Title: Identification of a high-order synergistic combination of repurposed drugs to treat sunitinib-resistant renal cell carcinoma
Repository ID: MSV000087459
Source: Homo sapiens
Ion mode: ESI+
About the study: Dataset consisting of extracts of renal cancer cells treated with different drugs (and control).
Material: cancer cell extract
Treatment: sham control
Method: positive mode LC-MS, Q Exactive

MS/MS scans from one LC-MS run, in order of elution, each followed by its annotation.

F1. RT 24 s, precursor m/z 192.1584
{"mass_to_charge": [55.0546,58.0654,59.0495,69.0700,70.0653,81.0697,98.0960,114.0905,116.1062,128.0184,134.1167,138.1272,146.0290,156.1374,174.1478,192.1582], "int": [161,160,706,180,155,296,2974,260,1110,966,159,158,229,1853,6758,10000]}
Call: Triisopropanolamine, C9H21NO3, [M+H]+, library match (level 2). SMILES CC(O)CN(CC(C)O)CC(C)O.
Annotated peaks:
- 59.0495: C3H7O+
- 81.0697: C6H9+
- 98.0960: C6H12N+ loss of C3H10O3
- 114.0905: C6H12NO+ loss of C3H10O2
- 116.1062: C6H14NO+ loss of C3H8O2
- 138.1272: C9H16N+ loss of 3 H2O
- 156.1374: C9H18NO+ loss of 2 H2O
- 174.1478: C9H20NO2+ loss of H2O
- 192.1582: C9H22NO3+ precursor

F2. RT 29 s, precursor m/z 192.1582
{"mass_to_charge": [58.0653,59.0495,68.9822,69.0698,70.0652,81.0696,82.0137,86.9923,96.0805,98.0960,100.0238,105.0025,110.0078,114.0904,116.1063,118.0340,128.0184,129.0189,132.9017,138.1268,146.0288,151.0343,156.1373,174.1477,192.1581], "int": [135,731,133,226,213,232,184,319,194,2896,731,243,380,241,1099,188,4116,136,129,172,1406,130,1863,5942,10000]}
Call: [M+H]+ of C9H21NO3: Triisopropanolamine, CC(O)CN(CC(C)O)CC(C)O. Likely class: Organonitrogen compounds.
Structure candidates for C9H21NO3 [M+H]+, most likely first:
- Triisopropanolamine, CC(O)CN(CC(C)O)CC(C)O, p=0.90
- not listed, p=0.10
Annotated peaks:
- 59.0495: C3H7O+
- 98.0960: C6H12N+ loss of C3H10O3
- 114.0904: C6H12NO+ loss of C3H10O2
- 116.1063: C6H14NO+ loss of C3H8O2
- 156.1373: C9H18NO+ loss of 2 H2O
- 174.1477: C9H20NO2+ loss of H2O
- 192.1581: C9H22NO3+ precursor

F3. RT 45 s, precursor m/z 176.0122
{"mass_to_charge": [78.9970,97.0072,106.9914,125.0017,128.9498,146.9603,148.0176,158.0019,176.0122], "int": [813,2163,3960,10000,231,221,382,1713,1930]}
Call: Formula only (level 4): C4H5N3O3S, [M+H]+.
Annotated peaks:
- 158.0019: C4H4N3O2S+ loss of H2O
- 176.0122: C4H6N3O3S+ precursor

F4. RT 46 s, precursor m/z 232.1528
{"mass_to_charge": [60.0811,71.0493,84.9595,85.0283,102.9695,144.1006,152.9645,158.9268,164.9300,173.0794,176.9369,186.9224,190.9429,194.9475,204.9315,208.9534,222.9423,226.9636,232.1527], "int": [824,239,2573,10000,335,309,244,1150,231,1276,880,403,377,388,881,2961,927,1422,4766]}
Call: Composition C11H22NO4+; not identified further. Likely class: Fatty Acyls.
Annotated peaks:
- 60.0811: C3H10N+
- 85.0283: C4H5O2+
- 173.0794: C8H13O4+ loss of C3H9N
- 232.1527: C11H22NO4+ precursor

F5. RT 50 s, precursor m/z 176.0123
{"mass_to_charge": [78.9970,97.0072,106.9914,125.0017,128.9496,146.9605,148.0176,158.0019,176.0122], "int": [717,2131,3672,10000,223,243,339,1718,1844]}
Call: Ion C4H6N3O3S+; neutral C4H5N3O3S, RDBE 4; structure open.
Annotated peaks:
- 158.0019: C4H4N3O2S+ loss of H2O
- 176.0122: C4H6N3O3S+ precursor

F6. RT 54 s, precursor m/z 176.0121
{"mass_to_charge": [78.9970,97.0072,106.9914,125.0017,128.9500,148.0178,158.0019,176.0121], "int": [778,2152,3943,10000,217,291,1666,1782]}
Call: Formula C4H5N3O3S ([M+H]+), rings plus double bonds: 4. No structure assigned.
Annotated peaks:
- 158.0019: C4H4N3O2S+ loss of H2O
- 176.0121: C4H6N3O3S+ precursor

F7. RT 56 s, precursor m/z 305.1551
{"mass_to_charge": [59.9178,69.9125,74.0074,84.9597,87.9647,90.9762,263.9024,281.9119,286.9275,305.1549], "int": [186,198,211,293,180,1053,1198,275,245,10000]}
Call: No annotation.

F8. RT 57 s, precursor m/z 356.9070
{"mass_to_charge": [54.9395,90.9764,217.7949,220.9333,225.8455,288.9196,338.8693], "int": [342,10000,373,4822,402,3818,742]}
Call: Not annotated.

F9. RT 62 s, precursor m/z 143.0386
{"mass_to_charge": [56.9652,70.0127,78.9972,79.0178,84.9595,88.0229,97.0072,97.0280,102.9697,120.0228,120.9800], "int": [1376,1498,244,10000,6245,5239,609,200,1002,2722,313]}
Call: Not annotated.

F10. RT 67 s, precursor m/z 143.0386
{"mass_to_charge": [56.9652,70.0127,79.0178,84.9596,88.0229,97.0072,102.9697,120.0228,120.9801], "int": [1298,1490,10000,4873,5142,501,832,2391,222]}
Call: Unknown.

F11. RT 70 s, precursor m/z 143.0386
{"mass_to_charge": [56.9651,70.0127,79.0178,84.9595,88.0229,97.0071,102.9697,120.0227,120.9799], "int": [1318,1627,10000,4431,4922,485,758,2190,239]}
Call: No annotation.

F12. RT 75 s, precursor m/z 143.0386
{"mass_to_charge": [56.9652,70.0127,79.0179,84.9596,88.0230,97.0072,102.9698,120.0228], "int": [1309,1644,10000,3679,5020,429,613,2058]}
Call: No confident match or formula.

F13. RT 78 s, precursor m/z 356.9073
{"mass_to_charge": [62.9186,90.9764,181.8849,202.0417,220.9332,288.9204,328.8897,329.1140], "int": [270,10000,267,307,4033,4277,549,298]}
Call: Unassigned.

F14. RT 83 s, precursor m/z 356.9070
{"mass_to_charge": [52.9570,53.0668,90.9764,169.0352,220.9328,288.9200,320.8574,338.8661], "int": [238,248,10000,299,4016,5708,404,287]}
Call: No annotation.

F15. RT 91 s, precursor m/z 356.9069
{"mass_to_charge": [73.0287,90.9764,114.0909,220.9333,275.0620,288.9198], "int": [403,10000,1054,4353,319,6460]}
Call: Not annotated.

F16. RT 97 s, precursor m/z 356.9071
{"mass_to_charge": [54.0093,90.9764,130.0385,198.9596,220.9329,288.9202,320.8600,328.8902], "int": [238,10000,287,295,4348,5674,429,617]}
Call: Not annotated.

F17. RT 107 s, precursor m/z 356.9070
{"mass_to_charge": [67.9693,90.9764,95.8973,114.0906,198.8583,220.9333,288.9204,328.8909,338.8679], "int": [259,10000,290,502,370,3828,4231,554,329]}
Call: Unknown.

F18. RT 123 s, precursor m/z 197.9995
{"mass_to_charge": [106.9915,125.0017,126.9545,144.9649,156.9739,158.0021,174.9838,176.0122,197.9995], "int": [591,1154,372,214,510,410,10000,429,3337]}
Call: Unassigned.

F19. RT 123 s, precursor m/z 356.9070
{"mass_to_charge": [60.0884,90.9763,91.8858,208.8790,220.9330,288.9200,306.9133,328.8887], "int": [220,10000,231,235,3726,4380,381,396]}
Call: Unknown.

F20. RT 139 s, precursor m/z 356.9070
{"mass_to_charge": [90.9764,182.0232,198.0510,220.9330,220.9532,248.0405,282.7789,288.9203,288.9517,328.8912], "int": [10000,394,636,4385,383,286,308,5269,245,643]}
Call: No annotation.

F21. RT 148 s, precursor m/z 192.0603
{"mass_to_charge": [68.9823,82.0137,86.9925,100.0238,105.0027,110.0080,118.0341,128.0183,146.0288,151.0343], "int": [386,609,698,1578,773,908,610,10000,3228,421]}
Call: Unknown.

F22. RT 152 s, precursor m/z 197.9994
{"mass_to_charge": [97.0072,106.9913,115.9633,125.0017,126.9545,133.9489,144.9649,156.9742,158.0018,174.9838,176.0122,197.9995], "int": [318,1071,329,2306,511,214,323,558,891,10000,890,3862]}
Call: No annotation.
